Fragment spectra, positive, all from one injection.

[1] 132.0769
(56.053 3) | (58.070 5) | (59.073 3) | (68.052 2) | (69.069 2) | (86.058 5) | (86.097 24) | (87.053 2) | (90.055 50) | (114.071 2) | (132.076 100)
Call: [M+H]+ of C4H9N3O2: Creatine, CN(CC(=O)O)C(=N)N. Class: Carboxylic acids and derivatives. Retention time: 0.4 min.
Structure candidates for C4H9N3O2 [M+H]+, most likely first: Creatine, CN(CC(=O)O)C(=N)N 93%; none of these 7%
Fragment ions: 90.055 = C3H8NO2+ loss of CH2N2; 132.076 = C4H10N3O2+ (precursor)

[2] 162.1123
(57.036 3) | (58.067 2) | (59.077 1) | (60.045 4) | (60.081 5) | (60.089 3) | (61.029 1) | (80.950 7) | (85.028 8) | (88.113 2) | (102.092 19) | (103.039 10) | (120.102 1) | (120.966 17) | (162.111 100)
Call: Ion formula C7H16NO3+; adduct and structure open. Retention time: 0.4 min.
Fragment ions: 60.045 = C2H6NO+; 60.081 = C3H10N+; 85.028 = C4H5O2+ loss of C3H11NO; 88.113 = C5H14N+ loss of C2H2O3; 102.092 = C5H12NO+ loss of C2H4O2; 103.039 = C4H7O3+ loss of C3H9N; 120.102 = C5H14NO2+ loss of C2H2O; 162.111 = C7H16NO3+ (precursor)

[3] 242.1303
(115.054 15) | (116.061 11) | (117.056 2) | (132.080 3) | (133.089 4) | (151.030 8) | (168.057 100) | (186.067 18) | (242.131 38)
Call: C13H20ClNO, seen as [M+H]+. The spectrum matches threo-Dihydrobupropion, CC(NC(C)(C)C)C(O)c1cccc(Cl)c1 (MSI level 2). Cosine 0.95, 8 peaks. Retention time: 0.5 min.
Fragment ions: 115.054 = C9H7+; 116.061 = C9H8+•; 132.080 = C9H10N+; 168.057 = C9H11ClN+ loss of C4H10O; 186.067 = C9H13ClNO+ (piece *NC(C)C(O)c1cccc(Cl)c1); 242.131 = C13H21ClNO+ (precursor)

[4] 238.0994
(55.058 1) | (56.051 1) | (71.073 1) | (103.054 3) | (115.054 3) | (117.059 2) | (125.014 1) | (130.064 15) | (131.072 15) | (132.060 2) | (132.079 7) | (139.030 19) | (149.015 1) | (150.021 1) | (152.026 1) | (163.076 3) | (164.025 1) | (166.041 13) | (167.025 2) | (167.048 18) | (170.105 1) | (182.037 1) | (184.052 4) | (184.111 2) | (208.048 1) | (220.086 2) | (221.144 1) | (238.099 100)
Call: Ion formula C13H17ClNO+; adduct and structure open. Retention time: 0.5 min.
Fragment ions: 103.054 = C8H7+; 115.054 = C9H7+; 125.014 = C7H6Cl+; 131.072 = C9H9N+•; 139.030 = C8H8Cl+ loss of C5H9NO; 149.015 = C9H6Cl+ loss of C4H11NO; 152.026 = C8H7ClN+ loss of C5H10O; 164.025 = C9H7ClN+ loss of C4H10O; 166.041 = C9H9ClN+ loss of C4H8O; 167.025 = C9H8ClO+ loss of C4H9N; 182.037 = C9H9ClNO+ loss of C4H8; 184.052 = C9H11ClNO+ loss of C4H6; 184.111 = C13H14N+ loss of H3ClO; 238.099 = C13H17ClNO+ (precursor)

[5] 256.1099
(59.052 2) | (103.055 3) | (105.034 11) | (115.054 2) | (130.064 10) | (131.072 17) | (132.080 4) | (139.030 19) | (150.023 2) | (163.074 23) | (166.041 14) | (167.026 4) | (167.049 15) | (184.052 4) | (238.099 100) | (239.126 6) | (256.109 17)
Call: C13H18ClNO2, seen as [M+H]+. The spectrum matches Radafaxine, c1(C2(O)OCC(C)(C)NC2C)cccc(Cl)c1 (MSI level 2). Alternative with the same formula: hydroxybupropion (CC(NC(C)(C)CO)C(=O)c1cccc(Cl)c1). Class: Organoheterocyclic compounds > Oxazinanes. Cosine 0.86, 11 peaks. Retention time: 0.5 min.
Fragment ions: 103.055 = C8H7+; 115.054 = C9H7+; 130.064 = C9H8N+; 131.072 = C9H9N+•; 132.080 = C9H10N+; 139.030 = C8H8Cl+; 166.041 = C9H9ClN+ loss of C4H10O2; 167.026 = C9H8ClO+ loss of C4H11NO; 167.049 = C9H10ClN+•; 184.052 = C9H11ClNO+ loss of C4H8O; 238.099 = C13H17ClNO+ loss of H2O; 256.109 = C13H19ClNO2+ (precursor)

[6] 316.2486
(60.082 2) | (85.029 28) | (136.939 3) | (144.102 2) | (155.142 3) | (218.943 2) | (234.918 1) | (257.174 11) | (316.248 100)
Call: C17H33NO4, seen as [M+H]+: CAR 10:0. Class: acylcarnitine. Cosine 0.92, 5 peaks. Retention time: 0.5 min.
Fragment ions: 85.029 = C4H5O2+; 144.102 = C7H14NO2+; 155.142 = C10H19O+; 257.174 = C14H25O4+ loss of C3H9N; 316.248 = C17H34NO4+ (precursor)

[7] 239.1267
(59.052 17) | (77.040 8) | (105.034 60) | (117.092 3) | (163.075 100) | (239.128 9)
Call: Likely formula C13H18O4 ([M+H]+, ion C13H19O4+). Class: Benzene and substituted derivatives. Retention time: 0.5 min.
Structure candidates for C13H18O4 [M+H]+, most likely first: 1-(2-hydroxypropoxy)propan-2-yl benzoate, CC(O)COCC(C)OC(=O)c1ccccc1 30%; 3-(3-hydroxypropoxy)propyl benzoate, O=C(OCCCOCCCO)c1ccccc1 12%; 2-(2-hydroxypropoxy)propyl benzoate, CC(O)COC(C)COC(=O)c1ccccc1 6%; 1-(1-hydroxypropan-2-yloxy)propan-2-yl benzoate, CC(CO)OCC(C)OC(=O)c1ccccc1 6%; 2-(1-hydroxypropan-2-yloxy)propyl benzoate, CC(CO)OC(C)COC(=O)c1ccccc1 3%; none of these 43%
Fragment ions: 105.034 = C7H5O+; 163.075 = C10H11O2+ loss of C3H8O2; 239.128 = C13H19O4+ (precursor)

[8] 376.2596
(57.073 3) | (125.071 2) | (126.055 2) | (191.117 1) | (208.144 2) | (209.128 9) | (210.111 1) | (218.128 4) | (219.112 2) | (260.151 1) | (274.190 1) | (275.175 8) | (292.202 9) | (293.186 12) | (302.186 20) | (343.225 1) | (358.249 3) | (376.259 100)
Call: Ion formula C21H34N3O3+; adduct and structure open. Class: Benzene and substituted derivatives. Retention time: 0.5 min.
Fragment ions: 125.071 = C6H9N2O+; 126.055 = C6H8NO2+; 191.117 = C11H15N2O+; 208.144 = C11H18N3O+; 209.128 = C11H17N2O2+; 210.111 = C11H16NO3+; 218.128 = C12H16N3O+; 219.112 = C12H15N2O2+; 275.175 = C16H23N2O2+; 292.202 = C16H26N3O2+ loss of C5H8O; 293.186 = C16H25N2O3+ loss of C5H9N; 302.186 = C17H24N3O2+ loss of C4H10O; 358.249 = C21H32N3O2+ loss of H2O; 376.259 = C21H34N3O3+ (precursor)

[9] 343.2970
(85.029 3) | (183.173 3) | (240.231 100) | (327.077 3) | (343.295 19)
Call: Ion formula C19H39N2O3+; adduct and structure open. Class: Carboxylic acids and derivatives. Retention time: 0.7 min.
Fragment ions: 240.231 = C15H30NO+; 343.295 = C19H39N2O3+ (precursor)

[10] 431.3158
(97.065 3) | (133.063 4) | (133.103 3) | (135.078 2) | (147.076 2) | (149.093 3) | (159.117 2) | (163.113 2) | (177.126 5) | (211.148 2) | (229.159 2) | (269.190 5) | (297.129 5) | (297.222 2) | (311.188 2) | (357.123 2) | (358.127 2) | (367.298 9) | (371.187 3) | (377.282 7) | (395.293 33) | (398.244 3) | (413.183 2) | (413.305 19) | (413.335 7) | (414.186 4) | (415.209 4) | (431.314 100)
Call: Ion formula C27H43O4+; adduct and structure open. Retention time: 0.7 min.
Fragment ions: 97.065 = C6H9O+; 133.063 = C9H9O+; 159.117 = C12H15+; 177.126 = C12H17O+; 211.148 = C16H19+; 229.159 = C16H21O+; 269.190 = C19H25O+; 297.222 = C21H29O+; 367.298 = C26H39O+ loss of CH2O2 + H2O; 377.282 = C27H37O+ loss of 3 H2O; 395.293 = C27H39O2+ loss of 2 H2O; 413.305 = C27H41O3+ loss of H2O; 431.314 = C27H43O4+ (precursor)

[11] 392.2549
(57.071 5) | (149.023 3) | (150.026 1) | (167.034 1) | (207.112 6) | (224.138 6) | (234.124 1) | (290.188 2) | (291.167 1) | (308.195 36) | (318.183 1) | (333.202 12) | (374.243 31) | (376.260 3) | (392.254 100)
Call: Ion formula C21H34N3O4+; adduct and structure open. Class: Benzene and substituted derivatives. Retention time: 0.8 min.
Fragment ions: 149.023 = C8H5O3+; 207.112 = C11H15N2O2+; 224.138 = C11H18N3O2+; 308.195 = C16H26N3O3+ loss of C5H8O; 333.202 = C18H27N3O3+•; 374.243 = C21H32N3O3+ loss of H2O; 392.254 = C21H34N3O4+ (precursor)

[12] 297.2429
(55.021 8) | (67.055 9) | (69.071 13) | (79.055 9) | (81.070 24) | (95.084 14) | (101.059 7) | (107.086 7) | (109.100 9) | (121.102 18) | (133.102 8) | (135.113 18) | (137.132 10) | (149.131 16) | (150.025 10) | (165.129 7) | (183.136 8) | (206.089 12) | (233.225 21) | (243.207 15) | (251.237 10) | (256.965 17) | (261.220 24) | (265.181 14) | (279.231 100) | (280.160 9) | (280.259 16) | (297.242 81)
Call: Ion formula C18H33O3+; adduct and structure open. Retention time: 1.0 min.
Fragment ions: 67.055 = C5H7+; 81.070 = C6H9+; 101.059 = C5H9O2+; 107.086 = C8H11+; 121.102 = C9H13+; 137.132 = C10H17+; 183.136 = C11H19O2+; 233.225 = C17H29+ loss of CH2O2 + H2O; 251.237 = C17H31O+ loss of CH2O2; 261.220 = C18H29O+ loss of 2 H2O; 279.231 = C18H31O2+ loss of H2O; 297.242 = C18H33O3+ (precursor)

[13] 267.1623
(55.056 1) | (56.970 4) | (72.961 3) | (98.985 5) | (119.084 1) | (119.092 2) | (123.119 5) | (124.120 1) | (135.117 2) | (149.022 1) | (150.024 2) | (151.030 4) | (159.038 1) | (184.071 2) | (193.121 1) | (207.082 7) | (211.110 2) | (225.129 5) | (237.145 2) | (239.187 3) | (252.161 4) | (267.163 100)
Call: No annotation. Retention time: 1.5 min.

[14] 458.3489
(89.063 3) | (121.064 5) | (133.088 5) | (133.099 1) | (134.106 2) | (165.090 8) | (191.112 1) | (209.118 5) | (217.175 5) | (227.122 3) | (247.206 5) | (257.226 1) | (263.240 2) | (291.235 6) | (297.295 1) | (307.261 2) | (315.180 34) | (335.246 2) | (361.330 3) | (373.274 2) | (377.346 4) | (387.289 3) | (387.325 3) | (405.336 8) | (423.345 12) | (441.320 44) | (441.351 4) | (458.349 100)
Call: Likely formula C25H44O6 ([M+NH4]+, ion C25H48NO6+). Class: Benzene and substituted derivatives. Retention time: 1.5 min.
Structure candidates for C25H44O6 [M+NH4]+, most likely first: CCCCCCC(C)(C)c1ccc(OCCOCCOCCOCCOCCO)cc1 50%; CCCCCCCCCc1ccc(OCCOCCOCCOCCOCCO)cc1 6%; CCC(C)CCC(CC)c1ccc(OCCOCCOCCOCCOCCO)cc1 4%; CCCCCC(C)(CC)c1ccc(OCCOCCOCCOCCOCCO)cc1 4%; none of these 36%
Fragment ions: 121.064 = C8H9O+; 165.090 = C10H13O2+; 209.118 = C15H15N+•; 247.206 = C17H27O+; 307.261 = C20H35O2+; 315.180 = C16H27O6+; 361.330 = C21H45O4+ loss of C4H3NO2; 373.274 = C24H37O3+ loss of CH11NO3; 387.289 = C25H39O3+ loss of H9NO3; 441.320 = C25H45O6+ loss of NH3; 458.349 = C25H48NO6+ (precursor)

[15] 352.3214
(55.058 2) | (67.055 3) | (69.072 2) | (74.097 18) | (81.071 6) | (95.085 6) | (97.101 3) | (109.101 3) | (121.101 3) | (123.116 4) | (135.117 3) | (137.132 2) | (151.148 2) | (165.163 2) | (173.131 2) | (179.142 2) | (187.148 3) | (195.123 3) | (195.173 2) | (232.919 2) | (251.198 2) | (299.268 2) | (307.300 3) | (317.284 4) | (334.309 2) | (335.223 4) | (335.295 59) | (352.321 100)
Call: Ion formula C22H42NO2+; adduct and structure open. Retention time: 2.1 min.
Fragment ions: 74.097 = C4H12N+; 95.085 = C7H11+; 97.101 = C7H13+; 109.101 = C8H13+; 121.101 = C9H13+; 123.116 = C9H15+; 135.117 = C10H15+; 187.148 = C14H19+; 251.198 = C16H27O2+; 307.300 = C21H39O+ loss of CH3NO; 317.284 = C22H37O+ loss of H2O + NH3; 335.295 = C22H39O2+ loss of NH3; 352.321 = C22H42NO2+ (precursor)

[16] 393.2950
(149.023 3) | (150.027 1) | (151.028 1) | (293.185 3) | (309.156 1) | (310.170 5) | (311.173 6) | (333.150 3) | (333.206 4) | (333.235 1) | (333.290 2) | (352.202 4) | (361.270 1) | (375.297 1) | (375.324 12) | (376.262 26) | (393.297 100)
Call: Unknown. Retention time: 2.2 min.

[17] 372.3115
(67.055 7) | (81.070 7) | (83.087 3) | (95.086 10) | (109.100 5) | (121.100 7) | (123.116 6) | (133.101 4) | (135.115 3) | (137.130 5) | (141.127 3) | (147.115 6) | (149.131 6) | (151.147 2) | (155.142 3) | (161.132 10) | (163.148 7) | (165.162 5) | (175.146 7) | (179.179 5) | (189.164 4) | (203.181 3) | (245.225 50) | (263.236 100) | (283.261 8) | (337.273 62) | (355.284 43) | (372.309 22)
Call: Ion formula C21H42NO4+; adduct and structure open. Class: Fatty Acyls. Retention time: 2.3 min.
Fragment ions: 81.070 = C6H9+; 95.086 = C7H11+; 109.100 = C8H13+; 121.100 = C9H13+; 123.116 = C9H15+; 133.101 = C10H13+; 147.115 = C11H15+; 161.132 = C12H17+; 163.148 = C12H19+; 179.179 = C13H23+; 189.164 = C14H21+; 245.225 = C18H29+; 263.236 = C18H31O+; 283.261 = C18H35O2+ loss of C3H7NO2; 337.273 = C21H37O3+ loss of H2O + NH3; 355.284 = C21H39O4+ loss of NH3; 372.309 = C21H42NO4+ (precursor)

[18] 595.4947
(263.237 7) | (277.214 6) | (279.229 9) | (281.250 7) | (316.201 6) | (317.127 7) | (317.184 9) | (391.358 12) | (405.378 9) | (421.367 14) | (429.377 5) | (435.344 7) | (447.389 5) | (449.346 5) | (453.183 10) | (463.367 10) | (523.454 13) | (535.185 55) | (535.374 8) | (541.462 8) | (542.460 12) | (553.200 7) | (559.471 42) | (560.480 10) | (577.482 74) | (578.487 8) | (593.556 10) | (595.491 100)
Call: Ion formula C36H67O6+; adduct and structure open. Retention time: 2.3 min.
Fragment ions: 263.237 = C18H31O+; 277.214 = C18H29O2+; 391.358 = C26H47O2+; 421.367 = C27H49O3+; 435.344 = C27H47O4+; 541.462 = C36H61O3+ loss of 3 H2O; 559.471 = C36H63O4+ loss of 2 H2O; 560.480 = C36H64O4+•; 577.482 = C36H65O5+ loss of H2O; 595.491 = C36H67O6+ (precursor)

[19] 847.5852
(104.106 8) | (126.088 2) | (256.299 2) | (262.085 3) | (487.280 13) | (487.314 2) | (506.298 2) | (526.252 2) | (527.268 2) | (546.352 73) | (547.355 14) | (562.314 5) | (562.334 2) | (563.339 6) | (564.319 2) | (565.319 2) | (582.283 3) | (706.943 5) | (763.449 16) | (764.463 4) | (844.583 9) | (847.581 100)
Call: No annotation. Retention time: 2.5 min.

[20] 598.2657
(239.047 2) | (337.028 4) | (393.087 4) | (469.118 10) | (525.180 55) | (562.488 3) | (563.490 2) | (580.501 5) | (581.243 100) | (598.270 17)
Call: Level 4: C23H45NO15 | [M+Na]+. Retention time: 2.6 min.
Fragment ions: 393.087 = C11H21O15+; 469.118 = C15H26NaO15+; 525.180 = C19H34NaO15+ loss of C4H11N; 581.243 = C23H42NaO15+ loss of NH3; 598.270 = C23H45NNaO15+ (precursor)

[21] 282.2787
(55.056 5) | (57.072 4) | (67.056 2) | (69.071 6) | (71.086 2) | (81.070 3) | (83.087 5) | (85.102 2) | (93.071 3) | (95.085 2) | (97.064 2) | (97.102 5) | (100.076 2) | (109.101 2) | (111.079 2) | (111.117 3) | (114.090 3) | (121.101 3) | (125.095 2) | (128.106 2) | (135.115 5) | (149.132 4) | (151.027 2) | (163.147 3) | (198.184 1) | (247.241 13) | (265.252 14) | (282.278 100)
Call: Likely formula C18H35NO ([M+H]+, ion C18H36NO+). Retention time: 2.7 min.
Fragment ions: 71.086 = C5H11+; 81.070 = C6H9+; 85.102 = C6H13+; 95.085 = C7H11+; 97.064 = C6H9O+; 97.102 = C7H13+; 100.076 = C5H10NO+; 109.101 = C8H13+; 111.117 = C8H15+; 114.090 = C6H12NO+; 121.101 = C9H13+; 125.095 = C8H13O+; 128.106 = C7H14NO+; 149.132 = C11H17+; 198.184 = C12H24NO+ loss of C6H12; 247.241 = C18H31+ loss of H2O + NH3; 265.252 = C18H33O+ loss of NH3; 282.278 = C18H36NO+ (precursor)

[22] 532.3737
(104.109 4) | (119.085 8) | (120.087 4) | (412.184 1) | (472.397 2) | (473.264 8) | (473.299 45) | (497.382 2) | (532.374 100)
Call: Likely formula C26H56NO6P ([M+Na]+, ion C26H56NNaO6P+). Class: Glycerophospholipids. Retention time: 3.0 min.
Fragment ions: 119.085 = C9H11+; 473.299 = C23H47NaO6P+ loss of C3H9N; 532.374 = C26H56NNaO6P+ (precursor)

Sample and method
Species: Homo sapiens
Preparation in this study: Serum lipid extraction.
Sample: clinical group: benign multiple sclerosis; material: serum; method: LC-QTOF positive mode
Title: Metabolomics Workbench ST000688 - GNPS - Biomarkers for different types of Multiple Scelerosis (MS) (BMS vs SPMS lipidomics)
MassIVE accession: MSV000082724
